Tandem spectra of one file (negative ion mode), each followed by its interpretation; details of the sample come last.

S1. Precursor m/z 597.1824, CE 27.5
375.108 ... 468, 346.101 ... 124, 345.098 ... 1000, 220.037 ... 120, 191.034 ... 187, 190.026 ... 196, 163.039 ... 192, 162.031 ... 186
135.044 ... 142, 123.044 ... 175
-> Ion C27H33O15-, likely [M-H]- of C27H34O15; structure open.
Peak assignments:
  375.108: C19H19O8-
  345.098: C18H17O7-
  220.037: C11H8O5-•
  191.034: C10H7O4-
  190.026: C10H6O4-•
  163.039: C9H7O3-
  162.031: C9H6O3-•
  135.044: C8H7O2-
  123.044: C7H7O2-

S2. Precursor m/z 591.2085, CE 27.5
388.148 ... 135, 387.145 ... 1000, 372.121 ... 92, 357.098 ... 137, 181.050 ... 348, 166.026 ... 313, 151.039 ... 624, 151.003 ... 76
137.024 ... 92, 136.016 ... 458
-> Ion C29H35O13-, likely [M-H]- of C29H36O13; structure open. Class: Lignan glycosides.
Peak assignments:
  387.145: C21H23O7-
  357.098: C19H17O7-
  181.050: C9H9O4-
  166.026: C8H6O4-•
  151.039: C8H7O3-
  137.024: C7H5O3-
  136.016: C7H4O3-•

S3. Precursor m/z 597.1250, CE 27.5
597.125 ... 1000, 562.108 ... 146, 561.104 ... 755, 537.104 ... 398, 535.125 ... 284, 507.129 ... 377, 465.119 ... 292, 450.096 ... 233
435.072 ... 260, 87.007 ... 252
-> Composition C29H25O14-; not identified further.
Peak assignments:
  597.125: C29H25O14- precursor
  561.104: C29H21O12- (loss of 2 H2O)
  537.104: C27H21O12- (loss of C2H4O2)
  535.125: C28H23O11- (loss of CH2O3)
  507.129: C27H23O10- (loss of C2H2O4)
  465.119: C25H21O9- (loss of C4H4O5)
  450.096: C24H18O9-•
  435.072: C23H15O9- (loss of C6H10O5)

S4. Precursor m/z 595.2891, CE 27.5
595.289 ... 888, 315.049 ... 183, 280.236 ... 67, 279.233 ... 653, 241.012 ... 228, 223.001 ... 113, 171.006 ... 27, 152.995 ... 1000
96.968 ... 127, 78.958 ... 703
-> [M-H]- of LPI 18:2, C27H49O12P (rule-based lipid annotation). The chain is known only by its carbons and double bonds.
Peak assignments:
  595.289: C27H48O12P- precursor
  315.049: C9H16O10P-
  279.233: C18H31O2-
  241.012: C6H10O8P-
  223.001: C6H8O7P-
  152.995: C3H6O5P-

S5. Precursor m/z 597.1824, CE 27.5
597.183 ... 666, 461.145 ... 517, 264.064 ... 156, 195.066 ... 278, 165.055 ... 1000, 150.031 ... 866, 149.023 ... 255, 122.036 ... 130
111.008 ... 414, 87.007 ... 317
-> Composition C27H33O15-; not identified further.
Peak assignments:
  597.183: C27H33O15- precursor
  461.145: C23H25O10- (loss of C4H8O5)
  264.064: C13H12O6-•
  195.066: C10H11O4-
  165.055: C9H9O3-
  150.031: C8H6O3-•
  149.023: C8H5O3-
  122.036: C7H6O2-•

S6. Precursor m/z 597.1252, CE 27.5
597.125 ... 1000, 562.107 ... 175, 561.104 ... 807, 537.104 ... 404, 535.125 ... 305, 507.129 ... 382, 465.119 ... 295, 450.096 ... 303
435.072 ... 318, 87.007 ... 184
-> Composition C29H25O14-; not identified further.
Peak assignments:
  597.125: C29H25O14- precursor
  561.104: C29H21O12- (loss of 2 H2O)
  537.104: C27H21O12- (loss of C2H4O2)
  535.125: C28H23O11- (loss of CH2O3)
  507.129: C27H23O10- (loss of C2H2O4)
  465.119: C25H21O9- (loss of C4H4O5)
  450.096: C24H18O9-•
  435.072: C23H15O9- (loss of C6H10O5)

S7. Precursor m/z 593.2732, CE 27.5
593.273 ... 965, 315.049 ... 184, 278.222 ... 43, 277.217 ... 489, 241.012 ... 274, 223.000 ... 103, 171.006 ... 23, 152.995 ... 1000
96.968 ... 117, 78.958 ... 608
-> [M-H]- of LPI 18:3, C27H47O12P (rule-based lipid annotation). The chain is known only by its carbons and double bonds.
Peak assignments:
  593.273: C27H46O12P- precursor
  315.049: C9H16O10P-
  277.217: C18H29O2-
  241.012: C6H10O8P-
  223.000: C6H8O7P-
  152.995: C3H6O5P-

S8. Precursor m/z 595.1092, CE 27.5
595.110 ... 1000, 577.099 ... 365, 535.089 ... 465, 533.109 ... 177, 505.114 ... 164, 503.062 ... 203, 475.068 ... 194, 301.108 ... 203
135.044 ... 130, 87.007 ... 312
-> Composition C29H23O14-; not identified further.
Peak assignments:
  595.110: C29H23O14- precursor
  577.099: C29H21O13- (loss of H2O)
  535.089: C27H19O12- (loss of C2H4O2)
  533.109: C28H21O11- (loss of CH2O3)
  505.114: C27H21O10- (loss of C2H2O4)
  503.062: C26H15O11- (loss of C3H8O3)
  475.068: C25H15O10- (loss of C4H8O4)
  301.108: C17H17O5-
  135.044: C8H7O2-

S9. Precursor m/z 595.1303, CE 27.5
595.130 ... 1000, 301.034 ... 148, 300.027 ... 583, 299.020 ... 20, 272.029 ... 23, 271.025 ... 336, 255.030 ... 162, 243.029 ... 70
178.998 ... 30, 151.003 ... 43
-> Ion C26H27O16-, likely [M-H]- of C26H28O16; structure open. Class: Flavonoids.
Peak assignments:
  595.130: C26H27O16- precursor
  301.034: C15H9O7-
  300.027: C15H8O7-•
  243.029: C13H7O5-
Ranked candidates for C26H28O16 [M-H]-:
  Quercetin 3-sambubioside, O=c1c(OC2OC(CO)C(O)C(O)C2OC2OCC(O)C(O)C2O)c(-c2ccc(O)c(O)c2)oc2cc(O)cc(O)c12 (20%)
  O=c1c(OC2OC(CO)C(O)C(O)C2OC2OC(CO)C(O)C2O)c(-c2ccc(O)c(O)c2)oc2cc(O)cc(O)c12 (10%)
  O=c1c(OC2OC(CO)C(O)C2OC2OC(CO)C(O)C(O)C2O)c(-c2ccc(O)c(O)c2)oc2cc(O)cc(O)c12 (4%)
  other (66%)

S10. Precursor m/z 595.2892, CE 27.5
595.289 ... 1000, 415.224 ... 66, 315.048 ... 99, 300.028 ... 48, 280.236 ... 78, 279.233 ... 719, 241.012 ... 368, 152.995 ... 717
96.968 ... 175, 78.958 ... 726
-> lysophosphatidylinositol; LPI 18:2; C27H49O12P; [M-H]-.
Peak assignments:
  595.289: C27H48O12P- precursor
  415.224: C21H36O6P- (loss of C6H12O6)
  315.048: C9H16O10P-
  279.233: C18H31O2-
  241.012: C6H10O8P-
  152.995: C3H6O5P-

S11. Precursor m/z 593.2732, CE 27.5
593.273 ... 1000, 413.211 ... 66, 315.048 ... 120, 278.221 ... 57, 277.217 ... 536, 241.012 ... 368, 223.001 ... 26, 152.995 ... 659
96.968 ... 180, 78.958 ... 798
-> Level 3: LPI 18:3 | C27H47O12P | [M-H]-.
Peak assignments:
  593.273: C27H46O12P- precursor
  413.211: C21H34O6P- (loss of C6H12O6)
  315.048: C9H16O10P-
  277.217: C18H29O2-
  241.012: C6H10O8P-
  152.995: C3H6O5P-

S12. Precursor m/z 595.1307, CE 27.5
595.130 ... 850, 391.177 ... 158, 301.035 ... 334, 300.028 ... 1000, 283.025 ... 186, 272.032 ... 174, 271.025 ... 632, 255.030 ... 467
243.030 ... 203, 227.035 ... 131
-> Ion C26H27O16-, likely [M-H]- of C26H28O16; structure open. Class: Flavonoids.
Peak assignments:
  595.130: C26H27O16- precursor
  301.035: C15H9O7-
  300.028: C15H8O7-•
  272.032: C14H8O6-•
  243.030: C13H7O5-
  227.035: C13H7O4-
Ranked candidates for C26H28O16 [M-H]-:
  Quercetin 3-sambubioside, O=c1c(OC2OC(CO)C(O)C(O)C2OC2OCC(O)C(O)C2O)c(-c2ccc(O)c(O)c2)oc2cc(O)cc(O)c12 (20%)
  O=c1c(OC2OC(CO)C(O)C(O)C2OC2OC(CO)C(O)C2O)c(-c2ccc(O)c(O)c2)oc2cc(O)cc(O)c12 (10%)
  O=c1c(OC2OC(CO)C(O)C2OC2OC(CO)C(O)C(O)C2O)c(-c2ccc(O)c(O)c2)oc2cc(O)cc(O)c12 (4%)
  other (66%)
